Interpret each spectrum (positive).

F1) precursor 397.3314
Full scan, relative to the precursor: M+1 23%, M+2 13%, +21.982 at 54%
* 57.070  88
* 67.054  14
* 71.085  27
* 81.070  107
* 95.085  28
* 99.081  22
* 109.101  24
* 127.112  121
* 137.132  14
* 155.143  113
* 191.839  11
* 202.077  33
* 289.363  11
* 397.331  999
Fragments: 155.143 C10H19O+, 127.112 C8H15O+, 81.070 C6H9+. The ion is C24H45O4+. Class: Fatty Acyls. Possibly formed in the source. Estimated probability 0.99. Retention 360 s. Collision energy 23.

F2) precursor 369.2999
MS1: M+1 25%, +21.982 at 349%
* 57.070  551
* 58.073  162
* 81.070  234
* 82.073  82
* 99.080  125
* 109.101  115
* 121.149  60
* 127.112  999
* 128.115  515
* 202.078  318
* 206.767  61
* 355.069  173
The ion is C22H41O4+. Class: Fatty Acyls. Estimated probability 0.96. Retention 367 s. Collision energy 23.

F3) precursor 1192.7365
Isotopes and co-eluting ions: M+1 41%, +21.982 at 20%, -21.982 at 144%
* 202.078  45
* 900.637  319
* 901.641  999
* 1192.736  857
Unassigned. Retention 374 s. Collision energy 23.

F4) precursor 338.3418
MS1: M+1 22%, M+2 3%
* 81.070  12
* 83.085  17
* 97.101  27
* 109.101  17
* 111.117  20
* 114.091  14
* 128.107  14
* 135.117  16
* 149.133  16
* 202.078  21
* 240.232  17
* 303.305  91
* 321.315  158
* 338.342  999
Assigned ions: 321.315 C22H41O+, 303.305 C22H39+, 111.117 C8H15+, 97.101 C7H13+. Likely formula C22H43NO ([M+H]+, ion C22H44NO+). Class: Fatty Acyls. Estimated probability 0.99. Retention 376 s. Collision energy 23.

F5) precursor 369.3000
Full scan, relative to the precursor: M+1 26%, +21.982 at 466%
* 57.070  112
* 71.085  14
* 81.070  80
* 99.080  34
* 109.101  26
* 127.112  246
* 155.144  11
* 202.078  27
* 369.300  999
Fragment formulas: 127.112 C8H15O+, 109.101 C8H13+, 99.080 C6H11O+, 81.070 C6H9+, 71.085 C5H11+, 57.070 C4H9+. The ion is C22H41O4+. Class: Fatty Acyls. Possibly formed in the source. Estimated probability 1.00. Retention 377 s. Collision energy 23.

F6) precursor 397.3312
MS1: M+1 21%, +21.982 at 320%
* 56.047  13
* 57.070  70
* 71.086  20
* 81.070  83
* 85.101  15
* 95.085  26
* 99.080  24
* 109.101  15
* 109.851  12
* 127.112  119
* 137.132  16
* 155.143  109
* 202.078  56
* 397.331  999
Peaks explained: 155.143 C10H19O+, 127.112 C8H15O+. The ion is C24H45O4+. Estimated probability 0.99. Retention 381 s. Collision energy 23.

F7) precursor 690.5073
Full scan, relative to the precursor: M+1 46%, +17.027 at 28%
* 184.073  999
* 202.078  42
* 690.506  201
[M+H]+ of PC 29:1, C37H72NO8P (rule-based lipid annotation). Sum composition; the individual chains are not resolved. Retention 382 s. Collision energy 23.

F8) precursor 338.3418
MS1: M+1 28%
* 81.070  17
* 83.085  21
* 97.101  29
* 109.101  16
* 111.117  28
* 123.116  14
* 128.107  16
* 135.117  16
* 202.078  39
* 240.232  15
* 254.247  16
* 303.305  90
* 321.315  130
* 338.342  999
Peaks explained: 321.315 C22H41O+, 303.305 C22H39+, 111.117 C8H15+, 97.101 C7H13+, 83.085 C6H11+, 81.070 C6H9+. Likely formula C22H43NO ([M+H]+, ion C22H44NO+). Class: Fatty Acyls. Estimated probability 0.97. Retention 387 s. Collision energy 23.

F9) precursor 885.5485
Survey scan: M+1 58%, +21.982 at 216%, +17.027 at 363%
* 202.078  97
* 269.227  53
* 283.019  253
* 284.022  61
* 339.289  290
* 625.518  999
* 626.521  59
Likely formula C47H81O13P ([M+H]+, ion C47H82O13P+). Class: Glycerophospholipids. Estimated probability 0.96. Retention 387 s. Collision energy 23.

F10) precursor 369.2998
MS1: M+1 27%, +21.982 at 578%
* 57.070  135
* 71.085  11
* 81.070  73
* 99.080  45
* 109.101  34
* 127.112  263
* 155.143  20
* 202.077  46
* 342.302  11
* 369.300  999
Main product ions: 127.112 C8H15O+, 81.070 C6H9+, 57.070 C4H9+. The ion is C22H41O4+. Class: Fatty Acyls. Possibly formed in the source. Estimated probability 1.00. Retention 389 s. Collision energy 23.

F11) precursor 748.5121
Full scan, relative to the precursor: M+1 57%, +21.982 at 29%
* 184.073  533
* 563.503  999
phosphatidylserine; PS 33:1; C39H74NO10P; [M+H]+. Retention 396 s. Collision energy 23.

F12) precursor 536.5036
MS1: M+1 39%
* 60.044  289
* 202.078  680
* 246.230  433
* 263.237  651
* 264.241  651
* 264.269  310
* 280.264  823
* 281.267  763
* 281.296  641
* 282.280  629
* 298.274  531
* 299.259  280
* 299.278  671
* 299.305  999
Fragment formulas: 298.274 C18H36NO2+, 282.280 C18H36NO+, 280.264 C18H34NO+, 264.269 C18H34N+, 263.237 C18H31O+, 60.044 C2H6NO+. [M+H]+ of Cer 18:1;O2/16:1, C34H65NO3 (rule-based lipid annotation). Double-bond positions are not determined. Retention 397 s. Collision energy 23.

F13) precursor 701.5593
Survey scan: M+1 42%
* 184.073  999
Lipid SM 34:2;O2 (C39H77N2O6P, [M+H]+); chains and positions are not fixed. Estimated probability 0.92. Retention 397 s. Collision energy 23.

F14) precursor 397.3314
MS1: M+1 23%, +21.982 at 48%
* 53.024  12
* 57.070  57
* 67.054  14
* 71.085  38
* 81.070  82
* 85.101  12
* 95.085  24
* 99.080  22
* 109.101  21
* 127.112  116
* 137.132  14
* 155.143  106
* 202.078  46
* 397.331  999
Assigned ions: 155.143 C10H19O+, 127.112 C8H15O+, 81.070 C6H9+. The ion is C24H45O4+. Class: Fatty Acyls. Possibly formed in the source. Estimated probability 0.99. Retention 398 s. Collision energy 23.

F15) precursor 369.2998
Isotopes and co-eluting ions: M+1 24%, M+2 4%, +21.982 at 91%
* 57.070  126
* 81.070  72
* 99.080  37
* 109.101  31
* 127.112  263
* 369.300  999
Fragment formulas: 127.112 C8H15O+, 99.080 C6H11O+, 81.070 C6H9+, 57.070 C4H9+. The ion is C22H41O4+. Class: Fatty Acyls. Estimated probability 1.00. Retention 404 s. Collision energy 23.

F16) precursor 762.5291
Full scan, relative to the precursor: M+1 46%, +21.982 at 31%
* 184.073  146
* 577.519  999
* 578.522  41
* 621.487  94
Fragment formulas: 621.487 C34H70O7P+, 577.519 C37H69O4+. Level 3: PS 34:1 | C40H76NO10P | [M+H]+. Only the total of carbons and double bonds is known. Retention 406 s. Collision energy 23.

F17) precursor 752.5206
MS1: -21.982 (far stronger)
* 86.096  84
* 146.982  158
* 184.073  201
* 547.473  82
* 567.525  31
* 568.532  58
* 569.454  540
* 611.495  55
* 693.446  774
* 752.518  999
Fragments: 693.446 C37H67NaO8P+, 146.982 C2H5NaO4P+. The ion is C40H76NNaO8P+. Class: Glycerophospholipids. Estimated probability 0.98. Retention 407 s. Collision energy 23.

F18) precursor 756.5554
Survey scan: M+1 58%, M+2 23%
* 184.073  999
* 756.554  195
Likely formula C42H78NO8P ([M+H]+, ion C42H79NO8P+). Class: Glycerophospholipids. Estimated probability 0.98. Retention 408 s. Collision energy 23.

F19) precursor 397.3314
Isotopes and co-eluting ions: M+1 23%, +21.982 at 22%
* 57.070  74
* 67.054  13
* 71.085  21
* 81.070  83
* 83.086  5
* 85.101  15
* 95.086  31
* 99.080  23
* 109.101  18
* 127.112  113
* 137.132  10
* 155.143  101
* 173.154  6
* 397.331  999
Peaks explained: 155.143 C10H19O+, 127.112 C8H15O+, 99.080 C6H11O+, 95.086 C7H11+, 81.070 C6H9+, 57.070 C4H9+. The ion is C24H45O4+. Class: Fatty Acyls. Possibly formed in the source. Estimated probability 0.99. Retention 409 s. Collision energy 23.

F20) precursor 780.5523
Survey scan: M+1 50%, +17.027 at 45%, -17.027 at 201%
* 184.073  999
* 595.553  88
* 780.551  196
Lipid PC 36:5 (C44H78NO8P, [M+H]+); chains and positions are not fixed. Estimated probability 0.99. Retention 409 s. Collision energy 23.

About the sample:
Organism: Homo sapiens
Acquired on: Thermo Orbitrap Exploris 240
Treatment: HCMV infection (TB40/E-GFP)
Time: 72 hours post infection
Strain: HFF-hTERT fibroblasts
Material: cultured fibroblast cells
Run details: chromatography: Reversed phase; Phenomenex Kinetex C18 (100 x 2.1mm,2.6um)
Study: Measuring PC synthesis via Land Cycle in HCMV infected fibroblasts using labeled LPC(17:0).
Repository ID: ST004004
